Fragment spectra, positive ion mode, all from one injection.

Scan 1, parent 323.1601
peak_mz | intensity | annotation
217.0858 | 0.02 | C13H13O3+
231.1130 | 0.05 | C13H15N2O2+
241.0971 | 0.03 | C14H13N2O2+
245.1282 | 0.02 | C14H17N2O2+
249.1236 | 0.03 | C13H17N2O3+
259.1087 | 0.02 | C14H15N2O3+
263.1034 | 0.04 | C13H15N2O4+
263.1391 | 0.05 | C14H19N2O3+
273.1234 | 0.11 | C15H17N2O3+
277.1210 | 0.03 | 
291.0974 | 0.07 | 
291.1338 | 0.30 | C15H19N2O4+
295.0954 | 0.02 | 
295.1315 | 0.02 | 
305.1179 | 0.04 | 
305.1504 | 0.08 | C16H21N2O4+
306.1336 | 0.02 | C16H20NO5+
323.1607 | 1.00 | C16H23N2O5+ precursor
ID: Best ion formula, uncertain: C16H23N2O5+. tR 350 s.

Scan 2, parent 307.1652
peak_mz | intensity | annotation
124.0760 | 0.03 | C7H10NO+
201.0916 | 0.02 | C13H13O2+
219.1020 | 0.02 | C13H15O3+
219.1138 | 0.02 | C12H15N2O2+
230.0815 | 0.03 | C13H12NO3+
233.0935 | 0.02 | C12H13N2O3+
247.1078 | 0.08 | C13H15N2O3+
247.1438 | 0.03 | C14H19N2O2+
257.1283 | 0.01 | C15H17N2O2+
261.1246 | 0.03 | C14H17N2O3+
261.1601 | 0.02 | C15H21N2O2+
275.1023 | 0.05 | 
275.1385 | 0.10 | C15H19N2O3+
279.1011 | 0.02 | 
279.1347 | 0.03 | C14H19N2O4+
289.1198 | 0.07 | 
289.1550 | 0.08 | C16H21N2O3+
307.1651 | 1.00 | C16H23N2O4+ precursor
ID: Composition C16H23N2O4+; not identified further. tR 347 s.

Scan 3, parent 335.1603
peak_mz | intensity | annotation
229.0971 | 0.12 | C13H13N2O2+
230.1051 | 0.05 | 
271.1077 | 0.03 | 
303.1340 | 1.00 | C16H19N2O4+
335.1601 | 0.68 | C17H23N2O5+ precursor
ID: Composition C17H23N2O5+; not identified further. tR 341 s.

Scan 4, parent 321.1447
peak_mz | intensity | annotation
84.0815 | 0.02 | C5H10N+
98.0606 | 0.05 | C5H8NO+
229.0976 | 0.03 | C13H13N2O2+
229.1545 | 0.02 | 
247.1085 | 0.02 | C13H15N2O3+
257.1862 | 0.03 | 
261.0880 | 0.02 | C13H13N2O4+
261.1237 | 0.09 | C14H17N2O3+
271.1080 | 0.02 | C15H15N2O3+
275.1411 | 0.02 | 
276.1228 | 0.02 | C15H18NO4+
277.1548 | 0.02 | C15H21N2O3+
289.0837 | 0.02 | 
289.1184 | 0.08 | C15H17N2O4+
289.1537 | 0.02 | 
303.1348 | 0.09 | C16H19N2O4+
303.1710 | 0.02 | 
321.1454 | 1.00 | C16H21N2O5+ precursor
ID: Composition C16H21N2O5+; not identified further. tR 338 s.

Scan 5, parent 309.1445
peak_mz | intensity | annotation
86.0970 | 0.04 | C5H12N+
120.0811 | 0.10 | C8H10N+
175.0756 | 0.04 | C11H11O2+
180.1020 | 0.11 | C10H14NO2+
192.1021 | 0.11 | C11H14NO2+
196.0970 | 0.08 | C10H14NO3+
235.1094 | 0.04 | 
249.0904 | 0.06 | 
249.1236 | 0.10 | C13H17N2O3+
263.1062 | 0.06 | 
277.0829 | 0.04 | 
277.1183 | 0.17 | C14H17N2O4+
277.1543 | 0.14 | 
281.1157 | 0.05 | 
291.1029 | 0.05 | 
291.1353 | 0.08 | C15H19N2O4+
291.1725 | 0.05 | 
309.1461 | 1.00 | C15H21N2O5+ precursor
ID: Composition C15H21N2O5+; not identified further. tR 361 s.

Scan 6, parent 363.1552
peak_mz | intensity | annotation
213.1021 | 0.06 | C13H13N2O+
214.1103 | 0.04 | 
285.1251 | 0.03 | 
287.1391 | 0.82 | C16H19N2O3+
289.1205 | 0.03 | 
303.0982 | 0.03 | 
303.1349 | 0.07 | C16H19N2O4+
319.1654 | 0.03 | 
331.0924 | 0.03 | 
331.1290 | 0.39 | C17H19N2O5+
331.1660 | 0.03 | 
345.1470 | 0.06 | 
363.1552 | 1.00 | C18H23N2O6+ precursor
ID: Composition C18H23N2O6+; not identified further. tR 341 s.

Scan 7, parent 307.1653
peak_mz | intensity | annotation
201.0911 | 0.01 | C13H13O2+
202.0863 | 0.01 | C12H12NO2+
215.1182 | 0.02 | C13H15N2O+
219.1016 | 0.01 | C13H15O3+
230.0813 | 0.03 | C13H12NO3+
233.0927 | 0.01 | C12H13N2O3+
233.1291 | 0.01 | C13H17N2O2+
247.0959 | 0.01 | 
247.1078 | 0.08 | C13H15N2O3+
247.1439 | 0.03 | C14H19N2O2+
261.1242 | 0.02 | C14H17N2O3+
275.1029 | 0.05 | 
275.1389 | 0.17 | C15H19N2O3+
279.1346 | 0.02 | C14H19N2O4+
289.1196 | 0.05 | 
289.1549 | 0.15 | C16H21N2O3+
290.1022 | 0.01 | 
307.1652 | 1.00 | C16H23N2O4+ precursor
ID: Composition C16H23N2O4+; not identified further. tR 354 s.

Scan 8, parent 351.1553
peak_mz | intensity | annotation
246.1125 | 0.02 | C14H16NO3+
259.1079 | 0.02 | C14H15N2O3+
273.1244 | 0.03 | C15H17N2O3+
277.1189 | 0.04 | C14H17N2O4+
287.1032 | 0.03 | C15H15N2O4+
291.1022 | 0.04 | 
291.1347 | 0.08 | C15H19N2O4+
291.1706 | 0.02 | 
301.1191 | 0.05 | C16H17N2O4+
305.1152 | 0.02 | 
305.1529 | 0.03 | 
319.0941 | 0.03 | 
319.1292 | 0.20 | C16H19N2O5+
319.1634 | 0.05 | 
333.1100 | 0.03 | 
333.1458 | 0.10 | C17H21N2O5+
333.1806 | 0.05 | 
351.1557 | 1.00 | C17H23N2O6+ precursor
ID: Composition C17H23N2O6+; not identified further. tR 360 s.

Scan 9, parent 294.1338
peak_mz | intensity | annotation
174.0915 | 0.03 | 
202.0863 | 0.08 | C12H12NO2+
230.0811 | 0.04 | 
234.1125 | 0.08 | C13H16NO3+
262.1075 | 1.00 | C14H16NO4+
276.1229 | 0.05 | C15H18NO4+
294.1336 | 0.82 | C15H20NO5+ precursor
ID: C15H20NO5+; most likely C15H19NO5 as [M+H]+. No structure assigned. tR 341 s.

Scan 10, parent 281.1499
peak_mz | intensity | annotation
74.0608 | 0.07 | C3H8NO+
120.0812 | 0.13 | C8H10N+
163.0749 | 0.03 | C10H11O2+
180.1019 | 0.36 | C10H14NO2+
209.0956 | 0.03 | 
221.0932 | 0.06 | C11H13N2O3+
221.1283 | 0.11 | C12H17N2O2+
235.1110 | 0.05 | 
235.1446 | 0.04 | C13H19N2O2+
239.1053 | 0.03 | 
249.0882 | 0.05 | 
249.1219 | 0.13 | 
253.0852 | 0.05 | 
253.1211 | 0.07 | 
263.1048 | 0.05 | 
263.1393 | 0.06 | C14H19N2O3+
267.1063 | 0.07 | 
281.1496 | 1.00 | C14H21N2O4+ precursor
ID: C14H21N2O4+; most likely C14H20N2O4 as [M+H]+. No structure assigned. Likely class: Carboxylic acids and derivatives. tR 347 s.

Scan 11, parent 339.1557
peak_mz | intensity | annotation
247.1078 | 0.06 | C13H15N2O3+
251.1059 | 0.04 | 
261.1243 | 0.04 | C14H17N2O3+
265.0853 | 0.03 | 
265.1194 | 0.04 | C13H17N2O4+
279.0996 | 0.06 | 
279.1345 | 0.09 | C14H19N2O4+
289.1188 | 0.05 | C15H17N2O4+
293.1183 | 0.04 | 
293.1519 | 0.04 | 
307.0956 | 0.04 | 
307.1291 | 0.18 | C15H19N2O5+
307.1671 | 0.04 | 
311.1270 | 0.03 | 
321.1144 | 0.03 | 
321.1452 | 0.14 | C16H21N2O5+
321.1788 | 0.05 | 
339.1561 | 1.00 | C16H23N2O6+ precursor
ID: Composition C16H23N2O6+; not identified further. Another ion of the same compound would help confirm this. tR 345 s.

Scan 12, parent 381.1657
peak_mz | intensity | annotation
105.0703 | 0.04 | C8H9+
154.0863 | 0.03 | C8H12NO2+
182.0811 | 0.05 | C9H12NO3+
205.1224 | 0.04 | C13H17O2+
246.1857 | 0.04 | C16H24NO+
289.1194 | 0.03 | C15H17N2O4+
303.1355 | 0.03 | C16H19N2O4+
307.1285 | 0.04 | C15H19N2O5+
321.1097 | 0.03 | C15H17N2O6+
321.1437 | 0.04 | 
331.1289 | 0.04 | C17H19N2O5+
349.1046 | 0.07 | 
349.1396 | 0.13 | C17H21N2O6+
349.1761 | 0.05 | 
363.1193 | 0.04 | 
363.1552 | 0.13 | C18H23N2O6+
363.1921 | 0.04 | 
381.1661 | 1.00 | C18H25N2O7+ precursor
ID: Composition C18H25N2O7+; not identified further. Another ion of the same compound would help confirm this. tR 342 s.

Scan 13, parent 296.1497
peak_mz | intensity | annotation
176.1072 | 0.04 | C11H14NO+
204.1021 | 0.11 | C12H14NO2+
222.1489 | 0.05 | C13H20NO2+
232.0969 | 0.11 | C13H14NO3+
236.0915 | 0.02 | 
236.1282 | 0.10 | C13H18NO3+
264.1232 | 0.76 | C14H18NO4+
264.1592 | 0.03 | 
278.1385 | 0.03 | C15H20NO4+
278.1748 | 0.02 | 
296.1493 | 1.00 | C15H22NO5+ precursor
ID: C15H22NO5+; most likely C15H21NO5 as [M+H]+. No structure assigned. tR 339 s.

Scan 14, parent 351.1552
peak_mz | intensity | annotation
259.1087 | 0.02 | C14H15N2O3+
273.1234 | 0.04 | C15H17N2O3+
275.1392 | 0.03 | C15H19N2O3+
277.1185 | 0.03 | C14H17N2O4+
291.0995 | 0.02 | 
291.1339 | 0.06 | C15H19N2O4+
301.1186 | 0.07 | C16H17N2O4+
305.1174 | 0.03 | 
305.1513 | 0.03 | C16H21N2O4+
307.1650 | 0.03 | C16H23N2O4+
319.0934 | 0.03 | 
319.1289 | 0.16 | C16H19N2O5+
319.1656 | 0.02 | 
323.1258 | 0.02 | 
333.1087 | 0.03 | 
333.1449 | 0.10 | C17H21N2O5+
333.1826 | 0.03 | 
351.1555 | 1.00 | C17H23N2O6+ precursor
ID: Best ion formula, uncertain: C17H23N2O6+. tR 337 s.

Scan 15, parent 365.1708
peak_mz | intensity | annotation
277.1196 | 0.02 | C14H17N2O4+
287.1048 | 0.02 | 
287.1395 | 0.02 | C16H19N2O3+
291.1350 | 0.03 | C15H19N2O4+
301.1220 | 0.02 | 
303.3402 | 0.02 | 
305.1140 | 0.03 | C15H17N2O5+
305.1504 | 0.06 | C16H21N2O4+
315.1345 | 0.03 | C17H19N2O4+
319.1333 | 0.03 | 
321.1809 | 0.02 | C17H25N2O4+
333.1098 | 0.07 | 
333.1445 | 0.15 | C17H21N2O5+
337.1401 | 0.02 | C16H21N2O6+
347.1281 | 0.04 | 
347.1605 | 0.12 | C18H23N2O5+
347.1947 | 0.02 | 
365.1711 | 1.00 | C18H25N2O6+ precursor
ID: Composition C18H25N2O6+; not identified further. tR 360 s.

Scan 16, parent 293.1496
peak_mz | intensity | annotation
122.0603 | 0.04 | C7H8NO+
124.0760 | 0.12 | C7H10NO+
163.1120 | 0.01 | C11H15O+
187.1121 | 0.01 | C13H15O+
205.0860 | 0.01 | C12H13O3+
219.1129 | 0.01 | C12H15N2O2+
229.0972 | 0.02 | C13H13N2O2+
233.0805 | 0.01 | C13H13O4+
233.0927 | 0.02 | C12H13N2O3+
233.1285 | 0.04 | C13H17N2O2+
247.1444 | 0.01 | C14H19N2O2+
248.1281 | 0.04 | C14H18NO3+
261.0878 | 0.02 | 
261.1233 | 0.09 | C14H17N2O3+
265.1207 | 0.02 | 
275.1038 | 0.02 | 
275.1400 | 0.03 | C15H19N2O3+
293.1496 | 1.00 | C15H21N2O4+ precursor
ID: Composition C15H21N2O4+; not identified further. tR 349 s.

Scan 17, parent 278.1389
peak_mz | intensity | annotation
190.0863 | 0.04 | C11H12NO2+
200.0703 | 0.02 | C12H10NO2+
204.0659 | 0.02 | C11H10NO3+
204.1020 | 0.04 | C12H14NO2+
218.0810 | 0.10 | C12H12NO3+
218.1175 | 0.07 | C13H16NO2+
228.1019 | 0.02 | C14H14NO2+
232.0961 | 0.04 | 
232.1327 | 0.03 | C14H18NO2+
246.0756 | 0.07 | 
246.1125 | 0.39 | C14H16NO3+
246.1493 | 0.02 | 
250.1073 | 0.04 | C13H16NO4+
250.1429 | 0.02 | 
260.0904 | 0.04 | 
260.1273 | 0.06 | 
260.1636 | 0.03 | 
278.1391 | 1.00 | C15H20NO4+ precursor
ID: Composition C15H20NO4+; not identified further. tR 356 s.

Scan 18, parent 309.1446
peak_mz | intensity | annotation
124.0760 | 0.03 | C7H10NO+
192.1022 | 0.03 | C11H14NO2+
203.0818 | 0.04 | C11H11N2O2+
235.1077 | 0.08 | C12H15N2O3+
249.0905 | 0.02 | 
249.1234 | 0.07 | C13H17N2O3+
263.1061 | 0.03 | 
263.1399 | 0.03 | C14H19N2O3+
264.1234 | 0.03 | C14H18NO4+
277.0831 | 0.03 | 
277.1184 | 0.36 | C14H17N2O4+
277.1537 | 0.04 | 
281.1169 | 0.03 | 
291.1022 | 0.02 | 
291.1344 | 0.06 | C15H19N2O4+
291.1704 | 0.03 | 
292.1174 | 0.03 | C15H18NO5+
309.1454 | 1.00 | C15H21N2O5+ precursor
ID: C15H21N2O5+; most likely C15H20N2O5 as [M+H]+. No structure assigned. tR 338 s.

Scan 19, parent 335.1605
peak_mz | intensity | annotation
178.1102 | 0.08 | C10H14N2O+•
201.0910 | 0.02 | C13H13O2+
229.0879 | 0.02 | 
229.0962 | 0.02 | 
243.1135 | 0.02 | C14H15N2O2+
257.1294 | 0.02 | C15H17N2O2+
261.1242 | 0.02 | C14H17N2O3+
271.1086 | 0.06 | C15H15N2O3+
275.1046 | 0.04 | 
275.1395 | 0.04 | C15H19N2O3+
285.1240 | 0.02 | C16H17N2O3+
289.1225 | 0.03 | 
303.0998 | 0.07 | 
303.1341 | 0.22 | C16H19N2O4+
307.1312 | 0.02 | 
317.1140 | 0.03 | 
317.1512 | 0.05 | C17H21N2O4+
335.1608 | 1.00 | C17H23N2O5+ precursor
ID: Composition C17H23N2O5+; not identified further. tR 353 s.

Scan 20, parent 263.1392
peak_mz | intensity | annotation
175.0755 | 0.02 | C11H11O2+
189.0910 | 0.02 | C12H13O2+
189.1022 | 0.02 | C11H13N2O+
203.0703 | 0.04 | C12H11O3+
203.0815 | 0.03 | C11H11N2O2+
203.1066 | 0.02 | C13H15O2+
203.1178 | 0.05 | C12H15N2O+
217.0859 | 0.03 | C13H13O3+
218.1178 | 0.02 | C13H16NO2+
231.0649 | 0.02 | 
231.0766 | 0.02 | 
231.1129 | 0.20 | C13H15N2O2+
235.1094 | 0.02 | 
235.1439 | 0.02 | C13H19N2O2+
245.0805 | 0.02 | 
245.0928 | 0.01 | 
245.1287 | 0.03 | C14H17N2O2+
263.1393 | 1.00 | C14H19N2O3+ precursor
ID: Composition C14H19N2O3+; not identified further. tR 338 s.

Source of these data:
Listed for the study as a whole: Synechococcus, environmental samples
Acquired on: Orbitrap QExactive HF
Preparation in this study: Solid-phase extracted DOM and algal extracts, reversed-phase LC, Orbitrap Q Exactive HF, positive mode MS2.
Material: mixture of algal extract and marine DOM
Data set: DOM Interlab-LCMS 2021 - lab15
